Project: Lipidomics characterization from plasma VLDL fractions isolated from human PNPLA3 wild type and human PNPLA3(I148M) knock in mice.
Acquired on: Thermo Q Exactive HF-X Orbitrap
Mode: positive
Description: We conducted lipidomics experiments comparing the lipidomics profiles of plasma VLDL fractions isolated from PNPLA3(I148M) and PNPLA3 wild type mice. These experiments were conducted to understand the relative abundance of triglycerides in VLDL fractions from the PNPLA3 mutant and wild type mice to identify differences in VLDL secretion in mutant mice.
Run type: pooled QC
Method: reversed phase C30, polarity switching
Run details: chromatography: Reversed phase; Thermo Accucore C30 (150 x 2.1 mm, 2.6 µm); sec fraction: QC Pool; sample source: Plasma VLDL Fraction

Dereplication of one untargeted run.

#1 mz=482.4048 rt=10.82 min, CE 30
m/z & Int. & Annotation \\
83.963 & 4 &  \\
89.060 & 100 &  \\
132.130 & 4 &  \\
133.086 & 70 &  \\
151.097 & 3 &  \\
162.006 & 4 &  \\
177.112 & 14 &  \\
182.035 & 3 &  \\
283.175 & 10 & C12H27O7+ \\
393.682 & 4 &  \\
441.294 & 5 &  \\
475.804 & 5 &  \\
Annotation: C25H56NO7+; most likely C25H52O7 as [M+NH4]+. No structure assigned. Likely class: Organooxygen compounds.
Possible structures for C25H52O7 [M+NH4]+ (probability): CCCCCCCCCCCCCOCCOCCOCCOCCOCCOCCO, p=0.28; CCCCCCCCCCCC(C)OCCOCCOCCOCCOCCOCCO (in silico), p=0.06; none of these, p=0.66

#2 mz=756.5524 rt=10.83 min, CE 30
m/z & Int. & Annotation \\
86.097 & 6 & C5H12N+ \\
184.073 & 100 & C5H15NO4P+ \\
Annotation: Fragments are those of a phosphatidylcholine. Mass fits PC 34:3, C42H78NO8P, as [M+H]+.

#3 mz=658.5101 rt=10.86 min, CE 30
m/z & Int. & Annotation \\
50.071 & 4 &  \\
61.997 & 4 &  \\
67.026 & 4 &  \\
87.044 & 5 & C4H7O2+ \\
89.060 & 100 & C4H9O2+ \\
105.070 & 9 & C8H9+ \\
133.086 & 69 & C6H13O3+ \\
177.112 & 12 & C8H17O4+ \\
187.148 & 4 &  \\
358.310 & 21 & C24H40NO+ \\
359.312 & 21 &  \\
384.326 & 5 &  \\
385.328 & 5 &  \\
470.799 & 4 &  \\
632.934 & 4 &  \\
Annotation: Ion formula C33H72NO11+; adduct and structure open. Likely class: Organooxygen compounds.

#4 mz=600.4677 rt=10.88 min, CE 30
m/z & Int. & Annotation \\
55.015 & 7 &  \\
89.060 & 100 & C4H9O2+ \\
133.086 & 50 & C6H13O3+ \\
155.849 & 7 &  \\
177.112 & 9 & C8H17O4+ \\
249.151 & 8 &  \\
451.433 & 8 &  \\
Annotation: Polidocanol, CCCCCCCCCCCCOCCOCCOCCOCCOCCOCCOCCOCCOCCO or a close isomer (C30H62O10, [M+NH4]+). Likely class: Organooxygen compounds.
Possible structures for C30H62O10 [M+NH4]+ (probability): Polidocanol, CCCCCCCCCCCCOCCOCCOCCOCCOCCOCCOCCOCCOCCO, p=0.43; none of these, p=0.57

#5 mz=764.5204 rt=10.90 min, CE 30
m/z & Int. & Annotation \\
57.071 & 85 & C4H9+ \\
67.055 & 52 & C5H7+ \\
69.071 & 34 & C5H9+ \\
71.086 & 100 & C5H11+ \\
79.055 & 51 & C6H7+ \\
81.070 & 65 & C6H9+ \\
83.086 & 44 & C6H11+ \\
85.102 & 55 & C6H13+ \\
91.054 & 72 & C7H7+ \\
93.070 & 61 & C7H9+ \\
95.086 & 86 & C7H11+ \\
105.070 & 37 & C8H9+ \\
107.086 & 30 & C8H11+ \\
109.101 & 48 & C8H13+ \\
119.086 & 49 & C9H11+ \\
121.101 & 30 & C9H13+ \\
131.086 & 52 & C10H11+ \\
145.101 & 31 & C11H13+ \\
184.073 & 74 & C5H15NO4P+ \\
195.003 & 40 &  \\
313.274 & 34 & C19H37O3+ \\
623.501 & 47 &  \\
Annotation: Ion formula C43H75NO8P+; adduct and structure open. Likely class: Glycerophospholipids.

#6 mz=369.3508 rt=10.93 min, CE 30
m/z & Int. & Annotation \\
69.070 & 18 & C5H9+ \\
81.070 & 34 & C6H9+ \\
83.086 & 31 & C6H11+ \\
95.086 & 46 & C7H11+ \\
97.101 & 19 & C7H13+ \\
107.086 & 19 & C8H11+ \\
109.101 & 54 & C8H13+ \\
111.117 & 22 & C8H15+ \\
121.101 & 22 & C9H13+ \\
123.117 & 27 & C9H15+ \\
133.101 & 24 & C10H13+ \\
135.117 & 70 & C10H15+ \\
147.117 & 83 & C11H15+ \\
149.132 & 40 & C11H17+ \\
161.132 & 100 & C12H17+ \\
163.148 & 17 & C12H19+ \\
175.148 & 41 & C13H19+ \\
189.163 & 20 & C14H21+ \\
215.179 & 27 & C16H23+ \\
243.210 & 17 &  \\
259.241 & 16 & C19H31+ \\
369.351 & 95 & C27H45+ (precursor) \\
Annotation: Ion formula C27H45+; adduct and structure open. Likely class: Steroids and steroid derivatives.

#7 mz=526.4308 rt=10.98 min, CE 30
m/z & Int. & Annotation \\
87.044 & 4 & C4H7O2+ \\
89.060 & 100 &  \\
133.086 & 76 &  \\
160.996 & 3 &  \\
161.952 & 4 &  \\
169.863 & 4 &  \\
174.028 & 4 &  \\
177.112 & 12 &  \\
182.909 & 4 &  \\
239.149 & 4 & C10H23O6+ \\
316.302 & 4 &  \\
334.883 & 4 &  \\
Annotation: C27H60NO8+; most likely C27H56O8 as [M+NH4]+. No structure assigned. Likely class: Organooxygen compounds.
Possible structures for C27H56O8 [M+NH4]+ (probability): CCCCCCCCCCCCCOCCOCCOCCOCCOCCOCCOCCO, p=0.19; CCCCCCCCCCCC(C)OCCOCCOCCOCCOCCOCCOCCO (in silico), p=0.10; none of these, p=0.71

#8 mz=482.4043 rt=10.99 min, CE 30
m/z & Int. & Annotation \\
85.102 & 4 &  \\
89.060 & 100 &  \\
97.076 & 5 &  \\
133.086 & 69 &  \\
143.128 & 3 &  \\
161.982 & 4 &  \\
167.171 & 4 &  \\
177.112 & 14 &  \\
278.955 & 3 &  \\
283.175 & 7 & C12H27O7+ \\
335.962 & 3 &  \\
Annotation: C25H56NO7+; most likely C25H52O7 as [M+NH4]+. No structure assigned. Likely class: Organooxygen compounds.
Possible structures for C25H52O7 [M+NH4]+ (probability): CCCCCCCCCCCCCOCCOCCOCCOCCOCCOCCO, p=0.28; CCCCCCCCCCCC(C)OCCOCCOCCOCCOCCOCCO (in silico), p=0.06; none of these, p=0.66

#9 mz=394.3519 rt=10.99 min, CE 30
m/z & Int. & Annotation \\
64.024 & 11 &  \\
73.891 & 11 &  \\
87.018 & 12 &  \\
89.060 & 100 &  \\
111.122 & 11 &  \\
133.086 & 64 &  \\
163.121 & 12 &  \\
177.112 & 14 &  \\
195.122 & 52 & C8H19O5+ \\
202.003 & 13 &  \\
221.956 & 12 &  \\
262.851 & 12 &  \\
Annotation: C21H48NO5+; most likely C21H44O5 as [M+NH4]+. No structure assigned. Likely class: Organooxygen compounds.
Possible structures for C21H44O5 [M+NH4]+ (probability): 2-[2-[2-(2-tridecoxyethoxy)ethoxy]ethoxy]ethanol, CCCCCCCCCCCCCOCCOCCOCCOCCO, p=0.16; CCCCCCCCCCCC(C)OCCOCCOCCOCCO (in silico), p=0.03; none of these, p=0.81

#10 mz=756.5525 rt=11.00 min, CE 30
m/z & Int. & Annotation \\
86.097 & 6 & C5H12N+ \\
125.000 & 2 &  \\
184.073 & 100 & C5H15NO4P+ \\
Annotation: PC 34:3, C42H78NO8P, [M+H]+; phosphatidylcholine by its class-specific fragments.

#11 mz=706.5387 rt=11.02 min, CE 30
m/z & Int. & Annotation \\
86.097 & 5 & C5H12N+ \\
184.073 & 100 & C5H15NO4P+ \\
185.077 & 5 &  \\
186.077 & 3 &  \\
Annotation: PC 30:0, C38H76NO8P, [M+H]+; phosphatidylcholine by its class-specific fragments.

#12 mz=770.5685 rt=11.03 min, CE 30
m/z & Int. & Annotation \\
85.076 & 2 &  \\
86.097 & 5 & C5H12N+ \\
125.000 & 2 &  \\
184.073 & 100 & C5H15NO4P+ \\
Annotation: Ion formula C43H81NO8P+; adduct and structure open. Likely class: Glycerophospholipids.

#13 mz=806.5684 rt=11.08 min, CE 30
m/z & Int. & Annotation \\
86.097 & 6 & C5H12N+ \\
184.073 & 100 & C5H15NO4P+ \\
Annotation: Lipid PC 38:6 (C46H80NO8P, [M+H]+); chains and positions are not fixed.

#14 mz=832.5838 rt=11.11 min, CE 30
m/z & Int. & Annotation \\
86.097 & 7 & C5H12N+ \\
125.000 & 2 &  \\
184.073 & 100 & C5H15NO4P+ \\
Annotation: C48H83NO8P+; most likely C48H82NO8P as [M+H]+. No structure assigned. Likely class: Glycerophospholipids.

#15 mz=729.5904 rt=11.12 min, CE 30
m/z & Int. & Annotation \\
86.097 & 6 & C5H12N+ \\
105.070 & 6 & C8H9+ \\
122.097 & 2 &  \\
184.073 & 100 & C5H15NO4P+ \\
355.299 & 2 &  \\
384.325 & 16 &  \\
386.341 & 23 &  \\
401.351 & 3 &  \\
412.357 & 2 &  \\
Annotation: Lipid SM 36:2;O2 (C41H81N2O6P, [M+H]+); chains and positions are not fixed.

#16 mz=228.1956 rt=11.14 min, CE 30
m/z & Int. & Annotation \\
67.055 & 18 & C5H7+ \\
69.070 & 16 & C5H9+ \\
81.070 & 45 & C6H9+ \\
83.086 & 51 & C6H11+ \\
85.065 & 12 & C5H9O+ \\
95.086 & 100 & C7H11+ \\
97.065 & 18 & C6H9O+ \\
97.102 & 38 & C7H13+ \\
103.139 & 10 &  \\
107.086 & 11 & C8H11+ \\
109.101 & 67 & C8H13+ \\
111.081 & 12 & C7H11O+ \\
119.086 & 16 & C9H11+ \\
133.101 & 31 & C10H13+ loss of C3H13NO2 \\
146.038 & 62 &  \\
147.117 & 18 & C11H15+ loss of C2H11NO2 \\
149.132 & 15 & C11H17+ loss of C2H9NO2 \\
151.148 & 14 & C11H19+ loss of C2H7NO2 \\
158.997 & 12 &  \\
170.107 & 11 &  \\
175.148 & 94 & C13H19+ loss of 2 H2O + NH3 \\
193.159 & 50 & C13H21O+ loss of H2O + NH3 \\
Annotation: Ion formula C13H26NO2+; adduct and structure open. Likely class: Fatty Acyls.

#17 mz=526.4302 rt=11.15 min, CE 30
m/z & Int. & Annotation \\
89.060 & 100 &  \\
94.931 & 3 &  \\
108.122 & 3 &  \\
121.905 & 3 &  \\
133.086 & 68 &  \\
169.130 & 3 &  \\
177.112 & 16 &  \\
202.089 & 3 &  \\
211.187 & 21 &  \\
211.199 & 8 &  \\
230.233 & 3 &  \\
283.175 & 4 & C12H27O7+ \\
293.783 & 3 &  \\
366.001 & 3 &  \\
Annotation: C27H60NO8+; most likely C27H56O8 as [M+NH4]+. No structure assigned. Likely class: Organooxygen compounds.
Possible structures for C27H56O8 [M+NH4]+ (probability): CCCCCCCCCCCCCOCCOCCOCCOCCOCCOCCOCCO, p=0.19; CCCCCCCCCCCC(C)OCCOCCOCCOCCOCCOCCOCCO (in silico), p=0.10; none of these, p=0.71

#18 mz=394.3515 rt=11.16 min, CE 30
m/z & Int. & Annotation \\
89.060 & 100 &  \\
107.070 & 22 & C4H11O3+ \\
133.086 & 48 &  \\
195.122 & 49 & C8H19O5+ \\
324.856 & 11 &  \\
344.922 & 12 &  \\
Annotation: C21H48NO5+; most likely C21H44O5 as [M+NH4]+. No structure assigned. Likely class: Organooxygen compounds.
Possible structures for C21H44O5 [M+NH4]+ (probability): 2-[2-[2-(2-tridecoxyethoxy)ethoxy]ethoxy]ethanol, CCCCCCCCCCCCCOCCOCCOCCOCCO, p=0.09; 2-[2-[2-(2-tridecan-7-yloxyethoxy)ethoxy]ethoxy]ethanol, CCCCCCC(CCCCCC)OCCOCCOCCOCCO, p=0.06; CCCCCCCCCCCC(C)OCCOCCOCCOCCO (in silico), p=0.04; none of these, p=0.81

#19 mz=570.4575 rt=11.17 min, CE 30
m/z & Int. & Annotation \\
87.044 & 6 & C4H7O2+ \\
89.060 & 100 & C4H9O2+ \\
119.012 & 4 &  \\
120.136 & 4 &  \\
133.086 & 68 & C6H13O3+ \\
141.175 & 4 &  \\
177.112 & 15 & C8H17O4+ \\
273.897 & 5 &  \\
329.000 & 4 &  \\
353.299 & 4 &  \\
424.675 & 5 &  \\
437.195 & 4 &  \\
523.068 & 5 &  \\
Annotation: C29H64NO9+; most likely C29H60O9 as [M+NH4]+. No structure assigned. Likely class: Organooxygen compounds.
Possible structures for C29H60O9 [M+NH4]+ (probability): CCCCCCCCCCCC(C)OCCOCCOCCOCCOCCOCCOCCOCCO, p=0.26; CCCCCCCCCCCCCOCCOCCOCCOCCOCCOCCOCCOCCO, p=0.14; CCCCCCCCCCC(CC)OCCOCCOCCOCCOCCOCCOCCOCCO (in silico), p=0.04; CCCCCCC(CCCCCC)OCCOCCOCCOCCOCCOCCOCCOCCO (in silico), p=0.03; none of these, p=0.53

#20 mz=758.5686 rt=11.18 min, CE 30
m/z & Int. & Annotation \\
74.097 & 5 & C4H12N+ \\
86.097 & 5 & C5H12N+ \\
184.073 & 100 & C5H15NO4P+ \\
Annotation: Lipid: PC 34:2 (C42H80NO8P, [M+H]+). Sum composition; the individual chains are not resolved.

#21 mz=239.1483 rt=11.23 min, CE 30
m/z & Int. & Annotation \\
59.050 & 38 & C3H7O+ \\
84.048 & 8 &  \\
89.060 & 100 & C4H9O2+ \\
105.034 & 33 & C7H5O+ \\
111.063 & 8 &  \\
133.086 & 26 & C6H13O3+ \\
163.075 & 50 &  \\
213.766 & 17 &  \\
213.779 & 44 &  \\
Annotation: C10H23O6+; most likely C10H22O6 as [M+H]+. No structure assigned. Likely class: Organooxygen compounds.
Possible structures for C10H22O6 [M+H]+ (probability): pentaethylene glycol, OCCOCCOCCOCCOCCO, p=0.30; none of these, p=0.70

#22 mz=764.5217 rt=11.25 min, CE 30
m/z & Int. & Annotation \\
57.070 & 69 & C4H9+ \\
67.055 & 67 & C5H7+ \\
69.070 & 21 & C5H9+ \\
71.086 & 77 & C5H11+ \\
79.055 & 48 & C6H7+ \\
81.070 & 83 & C6H9+ \\
83.086 & 43 & C6H11+ \\
85.101 & 38 & C6H13+ \\
91.054 & 59 & C7H7+ \\
93.070 & 50 & C7H9+ \\
95.086 & 100 & C7H11+ \\
105.070 & 38 & C8H9+ \\
107.086 & 31 & C8H11+ \\
109.101 & 46 & C8H13+ \\
119.086 & 28 & C9H11+ \\
123.117 & 22 & C9H15+ \\
131.085 & 46 & C10H11+ \\
133.101 & 29 & C10H13+ \\
145.101 & 32 & C11H13+ \\
210.248 & 88 &  \\
210.261 & 57 &  \\
623.502 & 38 &  \\
Annotation: Ion formula C43H75NO8P+; adduct and structure open. Likely class: Glycerophospholipids.

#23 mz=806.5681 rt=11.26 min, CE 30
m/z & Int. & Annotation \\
86.097 & 7 & C5H12N+ \\
184.073 & 100 & C5H15NO4P+ \\
Annotation: Level 3: PC 38:6 | C46H80NO8P | [M+H]+.

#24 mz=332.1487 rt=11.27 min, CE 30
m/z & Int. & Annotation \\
130.115 & 5 &  \\
149.059 & 100 & C9H9O2+ \\
178.056 & 6 &  \\
240.268 & 6 &  \\
Annotation: Ion formula C18H22NO5+; adduct and structure open.

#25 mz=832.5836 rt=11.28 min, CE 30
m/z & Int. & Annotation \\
86.097 & 7 & C5H12N+ \\
184.073 & 100 & C5H15NO4P+ \\
Annotation: C48H83NO8P+; most likely C48H82NO8P as [M+H]+. No structure assigned. Likely class: Glycerophospholipids.
